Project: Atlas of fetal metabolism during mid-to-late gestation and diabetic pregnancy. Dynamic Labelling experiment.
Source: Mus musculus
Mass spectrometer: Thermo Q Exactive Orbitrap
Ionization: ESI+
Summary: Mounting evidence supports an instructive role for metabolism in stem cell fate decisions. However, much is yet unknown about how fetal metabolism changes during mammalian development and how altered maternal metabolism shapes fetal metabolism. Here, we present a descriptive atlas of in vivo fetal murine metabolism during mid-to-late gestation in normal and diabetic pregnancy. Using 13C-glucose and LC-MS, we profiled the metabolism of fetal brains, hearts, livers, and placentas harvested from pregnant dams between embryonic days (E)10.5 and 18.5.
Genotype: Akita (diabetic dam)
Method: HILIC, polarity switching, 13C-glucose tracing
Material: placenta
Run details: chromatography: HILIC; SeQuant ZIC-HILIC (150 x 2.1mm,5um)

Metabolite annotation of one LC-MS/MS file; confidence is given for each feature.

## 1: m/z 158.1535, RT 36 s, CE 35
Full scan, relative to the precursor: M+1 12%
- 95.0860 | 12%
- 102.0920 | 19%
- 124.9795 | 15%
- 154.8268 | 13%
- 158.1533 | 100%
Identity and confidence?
Composition C9H20NO+; not identified further.
Annotated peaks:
158.1533: precursor
102.0920: C5H12NO+ (loss of C4H8)
95.0860: C7H11+ (loss of C2H9NO)

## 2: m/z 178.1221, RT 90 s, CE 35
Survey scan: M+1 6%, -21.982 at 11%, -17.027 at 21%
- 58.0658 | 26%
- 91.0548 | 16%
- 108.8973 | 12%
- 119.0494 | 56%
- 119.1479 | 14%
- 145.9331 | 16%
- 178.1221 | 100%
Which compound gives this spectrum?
Composition C11H16NO+; not identified further.
Chance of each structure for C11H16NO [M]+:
(3-formylphenyl)methyl-trimethylazanium, C[N+](C)(C)Cc1cccc(C=O)c1: 34%
(2-formylphenyl)methyl-trimethylazanium, C[N+](C)(C)Cc1ccccc1C=O: 27%
trimethyl(phenacyl)azanium, C[N+](C)(C)CC(=O)c1ccccc1: 16%
(4-formylphenyl)methyl-trimethylazanium, C[N+](C)(C)Cc1ccc(C=O)cc1: 4%
other: 19%
Annotated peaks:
178.1221: precursor
119.0494: C8H7O+ (loss of C3H9N)
91.0548: C7H7+ (loss of C4H9NO)
58.0658: C3H8N+

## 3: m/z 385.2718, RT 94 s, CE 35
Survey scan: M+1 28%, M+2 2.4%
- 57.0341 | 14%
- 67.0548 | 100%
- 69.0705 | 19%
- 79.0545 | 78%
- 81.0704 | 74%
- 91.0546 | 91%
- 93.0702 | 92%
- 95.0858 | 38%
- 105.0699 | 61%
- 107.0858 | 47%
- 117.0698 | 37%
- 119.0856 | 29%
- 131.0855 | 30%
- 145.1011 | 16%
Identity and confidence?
Composition C25H37O3+; not identified further.
Annotated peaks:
145.1011: C11H13+
131.0855: C10H11+
119.0856: C9H11+
117.0698: C9H9+
107.0858: C8H11+
105.0699: C8H9+
95.0858: C7H11+
93.0702: C7H9+
91.0546: C7H7+
81.0704: C6H9+
79.0545: C6H7+
69.0705: C5H9+
67.0548: C5H7+
57.0341: C3H5O+

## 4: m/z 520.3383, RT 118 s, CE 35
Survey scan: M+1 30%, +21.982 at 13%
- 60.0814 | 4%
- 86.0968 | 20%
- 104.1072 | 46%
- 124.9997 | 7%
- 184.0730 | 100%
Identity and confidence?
Fragments are those of a lysophosphatidylcholine. Mass fits LPC 18:2, C26H50NO7P, as [M+H]+.
Annotated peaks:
184.0730: C5H15NO4P+
124.9997: C2H6O4P+
104.1072: C5H14NO+
86.0968: C5H12N+

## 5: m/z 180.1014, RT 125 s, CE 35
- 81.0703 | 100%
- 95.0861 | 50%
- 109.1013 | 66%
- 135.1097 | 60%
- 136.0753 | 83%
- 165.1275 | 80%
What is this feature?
Composition C10H14NO2+; not identified further.
Chance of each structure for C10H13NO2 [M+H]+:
4-azatricyclo[5.2.2.02,6]undecane-3,5-dione, O=C1NC(=O)C2C3CCC(CC3)C12: 9%
2-(isocyanatomethyl)-5,5-dimethylcyclohex-2-en-1-one, CC1(C)CC=C(CN=C=O)C(=O)C1: 4%
other: 87%
Annotated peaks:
136.0753: C8H10NO+ (loss of C2H4O)
109.1013: C8H13+ (loss of C2HNO2)
95.0861: C7H11+ (loss of C3H3NO2)
81.0703: C6H9+ (loss of C4H5NO2)

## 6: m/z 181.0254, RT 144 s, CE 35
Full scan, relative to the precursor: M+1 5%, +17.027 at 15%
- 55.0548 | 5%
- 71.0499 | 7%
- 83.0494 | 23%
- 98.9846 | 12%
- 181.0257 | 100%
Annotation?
Composition C5H10O5P+; not identified further.
Chance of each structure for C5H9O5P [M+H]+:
O=P12OCC(CO)(CO1)CO2: 31%
O=P1(O)OCC2(COC2)CO1 (in silico): 6%
other: 63%
Annotated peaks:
181.0257: precursor
98.9846: H4O4P+ (loss of C5H6O)
83.0494: C5H7O+ (loss of H3PO4)
71.0499: C4H7O+
55.0548: C4H7+

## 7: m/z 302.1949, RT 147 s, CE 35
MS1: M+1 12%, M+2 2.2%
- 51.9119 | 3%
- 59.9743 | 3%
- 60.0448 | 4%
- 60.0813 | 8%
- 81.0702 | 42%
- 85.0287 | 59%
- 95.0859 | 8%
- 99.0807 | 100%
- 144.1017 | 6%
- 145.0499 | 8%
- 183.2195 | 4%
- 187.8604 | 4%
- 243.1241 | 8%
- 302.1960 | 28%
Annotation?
Level 3: CAR 8:1;O | C15H27NO5 | [M+H]+. The places of the oxygens and of any double bond are not determined.
Annotated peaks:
302.1960: precursor
243.1241: C12H19O5+ (loss of C3H9N)
145.0499: C6H9O4+
144.1017: C7H14NO2+
99.0807: C6H11O+
95.0859: C7H11+
85.0287: C4H5O2+
81.0702: C6H9+
60.0813: C3H10N+
60.0448: C2H6NO+

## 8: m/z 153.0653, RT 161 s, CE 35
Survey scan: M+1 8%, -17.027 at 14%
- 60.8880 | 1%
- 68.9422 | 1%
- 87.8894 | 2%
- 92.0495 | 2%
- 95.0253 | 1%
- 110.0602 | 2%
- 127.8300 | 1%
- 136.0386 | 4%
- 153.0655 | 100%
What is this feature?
C7H9N2O2+; most likely C7H8N2O2 as [M+H]+. No structure assigned.
Chance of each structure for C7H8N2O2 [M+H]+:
N1-Methyl-4-pyridone-3-carboxamide, Cn1ccc(=O)c(C(N)=O)c1: 46%
other: 54%
Annotated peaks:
153.0655: precursor
136.0386: C7H6NO2+ (loss of NH3)
110.0602: C6H8NO+ (loss of HNCO)
92.0495: C6H6N+ (loss of CH3NO2)

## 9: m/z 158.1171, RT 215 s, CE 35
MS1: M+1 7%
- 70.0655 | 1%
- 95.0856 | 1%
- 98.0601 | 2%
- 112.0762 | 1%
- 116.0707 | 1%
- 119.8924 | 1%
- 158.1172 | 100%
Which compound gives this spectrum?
C8H16NO2+; most likely C8H15NO2 as [M+H]+. No structure assigned.
Annotated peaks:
158.1172: precursor
116.0707: C5H10NO2+ (loss of C3H6)
112.0762: C6H10NO+ (loss of C2H6O)
98.0601: C5H8NO+ (loss of C3H8O)
95.0856: C7H11+ (loss of CH5NO2)
70.0655: C4H8N+ (loss of C4H8O2)

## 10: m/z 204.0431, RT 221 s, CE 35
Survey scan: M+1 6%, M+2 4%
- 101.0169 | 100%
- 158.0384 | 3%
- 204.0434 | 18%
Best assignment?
Composition C6H10N3O3S+; not identified further.
Annotated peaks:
204.0434: precursor
101.0169: C3H5N2S+

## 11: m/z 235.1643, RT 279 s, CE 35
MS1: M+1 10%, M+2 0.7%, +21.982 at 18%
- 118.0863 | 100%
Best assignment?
Composition C10H23N2O4+; not identified further. Another ion of the same compound would help confirm this.
Annotated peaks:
118.0863: C5H12NO2+

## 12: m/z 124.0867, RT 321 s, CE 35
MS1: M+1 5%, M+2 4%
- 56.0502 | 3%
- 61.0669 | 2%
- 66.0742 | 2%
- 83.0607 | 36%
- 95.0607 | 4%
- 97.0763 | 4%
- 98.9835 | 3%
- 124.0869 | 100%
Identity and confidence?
Composition C6H10N3+; not identified further.
Annotated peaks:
124.0869: precursor
97.0763: C5H9N2+ (loss of HCN)
95.0607: C5H7N2+ (loss of CH3N)
83.0607: C4H7N2+ (loss of C2H3N)
56.0502: C3H6N+ (loss of C3H4N2)

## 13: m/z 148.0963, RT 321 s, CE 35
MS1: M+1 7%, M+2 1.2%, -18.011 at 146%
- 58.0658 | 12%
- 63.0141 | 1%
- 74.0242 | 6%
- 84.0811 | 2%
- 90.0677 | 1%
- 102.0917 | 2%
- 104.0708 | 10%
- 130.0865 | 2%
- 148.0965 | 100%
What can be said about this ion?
Composition C6H14NO3+; not identified further. Class: Carboxylic acids and derivatives.
Annotated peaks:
148.0965: precursor
130.0865: C6H12NO2+ (loss of H2O)
104.0708: C4H10NO2+ (loss of C2H4O)
102.0917: C5H12NO+ (loss of CH2O2)
84.0811: C5H10N+ (loss of CH2O2 + H2O)
74.0242: C2H4NO2+ (loss of C4H10O)
58.0658: C3H8N+ (loss of C3H6O3)

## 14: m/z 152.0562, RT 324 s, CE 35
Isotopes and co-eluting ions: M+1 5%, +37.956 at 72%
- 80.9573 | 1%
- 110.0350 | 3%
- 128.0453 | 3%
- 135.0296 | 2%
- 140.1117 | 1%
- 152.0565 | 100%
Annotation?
Composition C5H6N5O+; not identified further.
Annotated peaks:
152.0565: precursor
135.0296: C5H3N4O+ (loss of NH3)
110.0350: C4H4N3O+ (loss of CH2N2)

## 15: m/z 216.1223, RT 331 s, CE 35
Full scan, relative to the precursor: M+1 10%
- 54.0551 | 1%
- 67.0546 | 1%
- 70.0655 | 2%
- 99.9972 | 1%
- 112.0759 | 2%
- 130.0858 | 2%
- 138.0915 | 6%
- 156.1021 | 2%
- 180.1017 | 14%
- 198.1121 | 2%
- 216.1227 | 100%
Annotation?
C10H18NO4+; most likely C10H17NO4 as [M+H]+. No structure assigned.
Annotated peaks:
216.1227: precursor
198.1121: C10H16NO3+ (loss of H2O)
180.1017: C10H14NO2+ (loss of 2 H2O)
156.1021: C8H14NO2+ (loss of C2H4O2)
138.0915: C8H12NO+ (loss of C2H6O3)
130.0858: C6H12NO2+ (loss of C4H6O2)
112.0759: C6H10NO+
70.0655: C4H8N+
67.0546: C5H7+

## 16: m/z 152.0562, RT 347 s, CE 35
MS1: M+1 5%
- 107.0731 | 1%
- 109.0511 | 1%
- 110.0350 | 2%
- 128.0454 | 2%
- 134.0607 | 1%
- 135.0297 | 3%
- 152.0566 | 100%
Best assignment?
Composition C5H6N5O+; not identified further. Class: Imidazopyrimidines.
Annotated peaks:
152.0566: precursor
135.0297: C5H3N4O+ (loss of NH3)
110.0350: C4H4N3O+ (loss of CH2N2)
109.0511: C4H5N4+ (loss of HNCO)

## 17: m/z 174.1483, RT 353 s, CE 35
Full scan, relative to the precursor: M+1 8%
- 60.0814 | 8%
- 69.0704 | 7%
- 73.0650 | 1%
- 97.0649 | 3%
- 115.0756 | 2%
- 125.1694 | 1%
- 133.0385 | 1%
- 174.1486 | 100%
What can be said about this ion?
Composition C9H20NO2+; not identified further.
Annotated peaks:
174.1486: precursor
115.0756: C6H11O2+ (loss of C3H9N)
97.0649: C6H9O+ (loss of C3H11NO)
73.0650: C4H9O+
69.0704: C5H9+
60.0814: C3H10N+

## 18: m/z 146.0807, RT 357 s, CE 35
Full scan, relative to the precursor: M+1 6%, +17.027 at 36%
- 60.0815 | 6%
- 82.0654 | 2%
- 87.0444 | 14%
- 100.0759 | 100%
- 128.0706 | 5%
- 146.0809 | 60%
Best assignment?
C6H12NO3+; most likely C6H11NO3 as [M+H]+. No structure assigned. Class: Carboxylic acids and derivatives.
Chance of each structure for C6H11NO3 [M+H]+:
CN1CC(O)CC1C(=O)O: 11%
O=C(O)C1CCC(O)CN1: 3%
other: 86%
Annotated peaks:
146.0809: precursor
128.0706: C6H10NO2+ (loss of H2O)
100.0759: C5H10NO+ (loss of CH2O2)
87.0444: C4H7O2+ (loss of C2H5NO)
60.0815: C3H10N+ (loss of C3H2O3)

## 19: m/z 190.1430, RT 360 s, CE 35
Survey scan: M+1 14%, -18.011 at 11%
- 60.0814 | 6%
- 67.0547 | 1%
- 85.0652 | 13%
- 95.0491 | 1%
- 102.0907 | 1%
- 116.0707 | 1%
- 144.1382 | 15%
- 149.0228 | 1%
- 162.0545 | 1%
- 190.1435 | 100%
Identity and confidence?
Composition C9H20NO3+; not identified further.
Annotated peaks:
190.1435: precursor
144.1382: C8H18NO+ (loss of CH2O2)
116.0707: C5H10NO2+ (loss of C4H10O)
85.0652: C5H9O+
67.0547: C5H7+
60.0814: C3H10N+

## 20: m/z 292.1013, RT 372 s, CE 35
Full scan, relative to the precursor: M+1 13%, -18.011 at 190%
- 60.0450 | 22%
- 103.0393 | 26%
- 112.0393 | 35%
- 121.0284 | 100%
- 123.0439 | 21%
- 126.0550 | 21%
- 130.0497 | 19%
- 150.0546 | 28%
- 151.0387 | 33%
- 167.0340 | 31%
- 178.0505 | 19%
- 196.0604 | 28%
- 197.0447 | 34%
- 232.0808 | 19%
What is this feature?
N-acetylneuraminate, C11H19NO9, [M+H-H2O]+, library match (level 2). SMILES CC(=O)NC1C(O)CC(O)(C(=O)O)OC1C(O)C(O)CO. Class: Organooxygen compounds.
Annotated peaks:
232.0808: C9H14NO6+ (loss of C2H4O2)
197.0447: C9H9O5+ (loss of C2H9NO3)
196.0604: C9H10NO4+ (loss of C2H8O4)
178.0505: C9H8NO3+
167.0340: C8H7O4+
151.0387: C8H7O3+
150.0546: C8H8NO2+
130.0497: C5H8NO3+
126.0550: C6H8NO2+
123.0439: C7H7O2+
121.0284: C7H5O2+
112.0393: C5H6NO2+
103.0393: C4H7O3+
60.0450: C2H6NO+

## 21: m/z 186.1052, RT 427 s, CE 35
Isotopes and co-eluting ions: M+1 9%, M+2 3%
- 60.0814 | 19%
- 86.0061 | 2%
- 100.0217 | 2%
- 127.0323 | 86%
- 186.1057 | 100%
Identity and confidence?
Composition C8H16N3S+; not identified further.
Annotated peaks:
186.1057: precursor
127.0323: C5H7N2S+ (loss of C3H9N)
60.0814: C3H10N+

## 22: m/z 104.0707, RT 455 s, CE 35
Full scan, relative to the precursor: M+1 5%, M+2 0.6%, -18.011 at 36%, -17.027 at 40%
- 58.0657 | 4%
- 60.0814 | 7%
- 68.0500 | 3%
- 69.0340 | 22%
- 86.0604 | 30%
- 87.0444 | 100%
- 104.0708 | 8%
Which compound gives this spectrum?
Putatively gamma-Aminobutyric acid (C4H9NO2, [M+H]+): C(CN)CC(=O)O Could also be 3-aminoisobutanoic acid (CC(CN)C(=O)O). Compound class: Carboxylic acids and derivatives.
Annotated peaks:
104.0708: precursor
87.0444: C4H7O2+ (loss of NH3)
86.0604: C4H8NO+ (loss of H2O)
69.0340: C4H5O+ (loss of H2O + NH3)
68.0500: C4H6N+ (loss of 2 H2O)
60.0814: C3H10N+ (loss of CO2)

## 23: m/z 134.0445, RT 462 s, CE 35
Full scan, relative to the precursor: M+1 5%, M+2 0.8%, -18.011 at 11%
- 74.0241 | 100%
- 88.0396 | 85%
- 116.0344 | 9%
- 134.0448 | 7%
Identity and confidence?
C4H7NO4, seen as [M+H]+; assigned to Aspartic acid, NC(CC(=O)O)C(=O)O. Class: Carboxylic acids and derivatives.
Chance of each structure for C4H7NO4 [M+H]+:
Aspartic acid, NC(CC(=O)O)C(=O)O: 97%
other: 3%
Annotated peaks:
134.0448: precursor
116.0344: C4H6NO3+ (loss of H2O)
88.0396: C3H6NO2+ (loss of CH2O2)
74.0241: C2H4NO2+ (loss of C2H4O2)

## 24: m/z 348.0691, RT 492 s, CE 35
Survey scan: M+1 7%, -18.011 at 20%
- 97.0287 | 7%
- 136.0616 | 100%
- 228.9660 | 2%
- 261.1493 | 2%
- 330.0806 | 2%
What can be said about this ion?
3'-AMP, Nc1ncnc2c1ncn2C1OC(CO)C(OP(=O)(O)O)C1O or a close isomer (C10H14N5O7P, [M+H]+). Class: Purine nucleotides.
Chance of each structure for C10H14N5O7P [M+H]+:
2'-Adenylic acid, Nc1ncnc2c1ncn2C1OC(CO)C(O)C1OP(=O)(O)O: 30%
3'-AMP, Nc1ncnc2c1ncn2C1OC(CO)C(OP(=O)(O)O)C1O: 22%
adenosine 5'-monophosphate, Nc1ncnc2c1ncn2C1OC(COP(=O)(O)O)C(O)C1O: 3%
other: 45%
Annotated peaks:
136.0616: C5H6N5+
97.0287: C5H5O2+

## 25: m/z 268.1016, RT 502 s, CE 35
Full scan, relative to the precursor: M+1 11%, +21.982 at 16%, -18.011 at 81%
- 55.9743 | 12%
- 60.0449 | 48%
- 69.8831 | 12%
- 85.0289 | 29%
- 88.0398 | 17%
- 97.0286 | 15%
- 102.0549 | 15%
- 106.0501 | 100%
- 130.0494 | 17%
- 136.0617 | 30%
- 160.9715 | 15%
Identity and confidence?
C9H18NO8+; most likely C9H17NO8 as [M+H]+. No structure assigned.
Chance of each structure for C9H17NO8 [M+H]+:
O-(alpha-mannosyl)-serine, NC(COC1OC(CO)C(O)C(O)C1O)C(=O)O: 14%
O=C(O)C(CO)NC1OC(CO)C(O)C(O)C1O: 14%
other: 72%
Annotated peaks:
130.0494: C5H8NO3+
106.0501: C3H8NO3+
102.0549: C4H8NO2+
97.0286: C5H5O2+
88.0398: C3H6NO2+
85.0289: C4H5O2+
60.0449: C2H6NO+

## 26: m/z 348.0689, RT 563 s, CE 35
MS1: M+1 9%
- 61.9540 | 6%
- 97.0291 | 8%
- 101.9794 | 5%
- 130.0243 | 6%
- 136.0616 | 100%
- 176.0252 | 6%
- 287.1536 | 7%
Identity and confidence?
adenosine 5'-monophosphate, Nc1ncnc2c1ncn2C1OC(COP(=O)(O)O)C(O)C1O or a close isomer (C10H14N5O7P, [M+H]+). Class: Purine nucleotides.
Chance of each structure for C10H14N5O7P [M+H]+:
adenosine 5'-monophosphate, Nc1ncnc2c1ncn2C1OC(COP(=O)(O)O)C(O)C1O: 39%
2'-Adenylic acid, Nc1ncnc2c1ncn2C1OC(CO)C(O)C1OP(=O)(O)O: 5%
3'-AMP, Nc1ncnc2c1ncn2C1OC(CO)C(OP(=O)(O)O)C1O: 4%
7-(5-O-phosphono-ribofuranosyl)-7H-purin-2-amine, N=c1nc2ncn(C3OC(COP(=O)(O)O)C(O)C3O)c2c[nH]1: 3%
other: 49%
Annotated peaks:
136.0616: C5H6N5+
130.0243: C3H4N3O3+
97.0291: C5H5O2+

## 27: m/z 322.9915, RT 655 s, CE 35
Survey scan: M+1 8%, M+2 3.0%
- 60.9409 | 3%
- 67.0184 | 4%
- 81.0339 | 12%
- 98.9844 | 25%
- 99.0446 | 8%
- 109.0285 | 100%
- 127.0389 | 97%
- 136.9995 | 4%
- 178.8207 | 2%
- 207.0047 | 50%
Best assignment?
Composition C6H13O11P2+; not identified further. Class: Organooxygen compounds.
Chance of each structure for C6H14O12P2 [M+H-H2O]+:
Fosfructose, O=P(O)(O)OCC1OC(O)(COP(=O)(O)O)C(O)C1O: 30%
1,6-di-O-phosphono-fructose, O=C(COP(=O)(O)O)C(O)C(O)C(O)COP(=O)(O)O: 7%
other: 63%
Annotated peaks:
127.0389: C6H7O3+
109.0285: C6H5O2+
99.0446: C5H7O2+
98.9844: H4O4P+
81.0339: C5H5O+
67.0184: C4H3O+

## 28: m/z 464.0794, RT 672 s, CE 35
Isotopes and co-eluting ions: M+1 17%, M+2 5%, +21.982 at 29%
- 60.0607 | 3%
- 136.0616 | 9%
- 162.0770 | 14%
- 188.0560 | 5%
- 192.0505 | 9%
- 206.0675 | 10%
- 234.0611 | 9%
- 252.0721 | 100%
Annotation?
C14H18N5O11P, seen as [M+H]+. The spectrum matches 2-[[9-[(2S,3S,4R,5R)-3,4-dihydroxy-5-(phosphonooxymethyl)oxolan-2-yl]purin-6-yl]amino]butanedioic acid, O=C(O)CC(Nc1ncnc2c1ncn2C1OC(COP(=O)(O)O)C(O)C1O)C(=O)O (MSI level 2). Class: Nucleosides, nucleotides, and analogues > Purine nucleotides.
Annotated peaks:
206.0675: C8H8N5O2+
136.0616: C5H6N5+ protonated adenine

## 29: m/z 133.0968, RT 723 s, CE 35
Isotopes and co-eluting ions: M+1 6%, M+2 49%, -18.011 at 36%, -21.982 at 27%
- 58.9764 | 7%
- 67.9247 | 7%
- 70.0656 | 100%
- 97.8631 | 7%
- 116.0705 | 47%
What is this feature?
Composition C5H13N2O2+; not identified further.
Annotated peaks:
116.0705: C5H10NO2+ (loss of NH3)
70.0656: C4H8N+ (loss of CH5NO2)

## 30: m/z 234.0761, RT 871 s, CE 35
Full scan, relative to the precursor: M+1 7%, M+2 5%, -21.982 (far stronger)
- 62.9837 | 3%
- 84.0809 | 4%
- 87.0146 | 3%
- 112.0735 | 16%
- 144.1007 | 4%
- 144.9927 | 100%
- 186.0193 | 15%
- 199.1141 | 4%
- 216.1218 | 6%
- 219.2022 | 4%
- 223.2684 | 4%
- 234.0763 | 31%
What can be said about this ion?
C7H17NNaO4S+; most likely C7H17NO4S as [M+Na]+. No structure assigned. Class: Organic sulfonic acids and derivatives.
Chance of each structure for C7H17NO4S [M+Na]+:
C[N+](C)(CCO)CCCS(=O)(=O)[O-]: 33%
3-[2-hydroxypropyl(methyl)amino]propane-1-sulfonic acid, CC(O)CN(C)CCCS(=O)(=O)O: 5%
CC[N+]([O-])(CC)CCCS(=O)(=O)O (in silico): 3%
other: 59%
Annotated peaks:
234.0763: precursor
144.9927: C3H6NaO3S+ (loss of C4H11NO)
112.0735: C4H11NNaO+
84.0809: C5H10N+
